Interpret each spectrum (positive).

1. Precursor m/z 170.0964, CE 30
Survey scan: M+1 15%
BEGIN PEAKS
(92.0494 29) = C6H6N+ loss of C6H6
(93.0573 18) = C6H7N+•
(170.0963 999) = C12H12N+ (precursor)
END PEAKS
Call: The ion is C12H12N+. (p = 1.00). Retention time: 326 s.

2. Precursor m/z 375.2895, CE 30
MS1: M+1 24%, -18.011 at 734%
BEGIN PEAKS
(77.8742 121)
(85.0589 111)
(95.0852 141) = C7H11+
(135.1164 151) = C10H15+
(149.1325 294) = C11H17+
(161.1332 179) = C12H17+
(163.1479 176) = C12H19+
(197.0206 126)
(207.1380 191) = C13H19O2+ loss of C11H20O
(215.8867 128)
(220.8151 118)
(298.0846 147)
(339.2683 158) = C24H35O+ loss of 2 H2O
(357.2785 999) = C24H37O2+ loss of H2O
END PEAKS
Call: The ion is C24H39O3+. (p = 1.00). Retention time: 326 s.

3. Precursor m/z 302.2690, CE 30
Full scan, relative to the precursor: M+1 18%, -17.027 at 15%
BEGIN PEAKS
(57.0698 110) = C4H9+
(70.0652 39)
(71.0855 125) = C5H11+
(85.1012 118) = C6H13+
(88.0757 999) = C4H10NO+
(106.0862 506) = C4H12NO2+ loss of C13H24O
(116.0529 27)
(241.2160 383) = C15H29O2+ loss of C2H7NO
(302.2682 140) = C17H36NO3+ (precursor)
END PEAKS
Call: C17H36NO3+; most likely C17H35NO3 as [M+H]+. No structure assigned. (p = 0.97). Retention time: 328 s.
Candidates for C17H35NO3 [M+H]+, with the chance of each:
- N,N-bis(2-hydroxyethyl)tridecanamide, CCCCCCCCCCCCC(=O)N(CCO)CCO 16%
- not listed 84%

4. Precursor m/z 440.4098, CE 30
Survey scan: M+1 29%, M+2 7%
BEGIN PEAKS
(62.0601 104) = C2H8NO+
(85.0646 43) = C5H9O+
(102.0913 38)
(123.1168 40) = C9H15+
(283.2631 275) = C18H35O2+ loss of C9H19NO
(300.2896 206) = C18H38NO2+ loss of C9H16O
(340.3208 999) = C21H42NO2+ loss of C6H12O
(341.3237 34)
(384.3472 28)
(440.4096 806) = C27H54NO3+ (precursor)
END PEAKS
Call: C27H54NO3+; most likely C27H53NO3 as [M+H]+. No structure assigned. Class: Fatty Acyls. (p = 0.97). Retention time: 330 s.
Candidates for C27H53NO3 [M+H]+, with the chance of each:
- CCCCCCCCCCCCCCCC(=O)OCCN1C(C)(C)CC(O)CC1(C)C (in silico) 20%
- not listed 80%

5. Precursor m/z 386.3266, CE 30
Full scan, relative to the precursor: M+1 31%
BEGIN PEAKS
(55.0064 10)
(57.0699 22) = C4H9+
(71.0859 20) = C5H11+
(73.0284 239) = C3H5O2+
(83.0854 10)
(95.0857 16)
(97.1015 10)
(116.0707 26) = C5H10NO2+
(194.9974 10)
(264.2658 10)
(268.3006 23) = C18H38N+ loss of C4H6O4
(314.3045 70) = C19H40NO2+ loss of C3H4O2
(340.2680 21)
(340.3206 420) = C21H42NO2+ loss of CH2O2
(369.3458 11)
(386.3263 999) = C22H44NO4+ (precursor)
END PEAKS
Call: Tentative composition C22H44NO4+. (p = 0.86). Retention time: 331 s.

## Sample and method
Organism or sample type: Lacticaseibacillus casei
MS platform: Thermo Orbitrap Exploris 120
Material: bacterial cells
Medium: MRS
Treatment: hydrogen peroxide oxidative stress
Genotype: evolved strain
Dose: 1.5 mM
Time: 2 hours
Method: positive ion mode, reversed phase
Data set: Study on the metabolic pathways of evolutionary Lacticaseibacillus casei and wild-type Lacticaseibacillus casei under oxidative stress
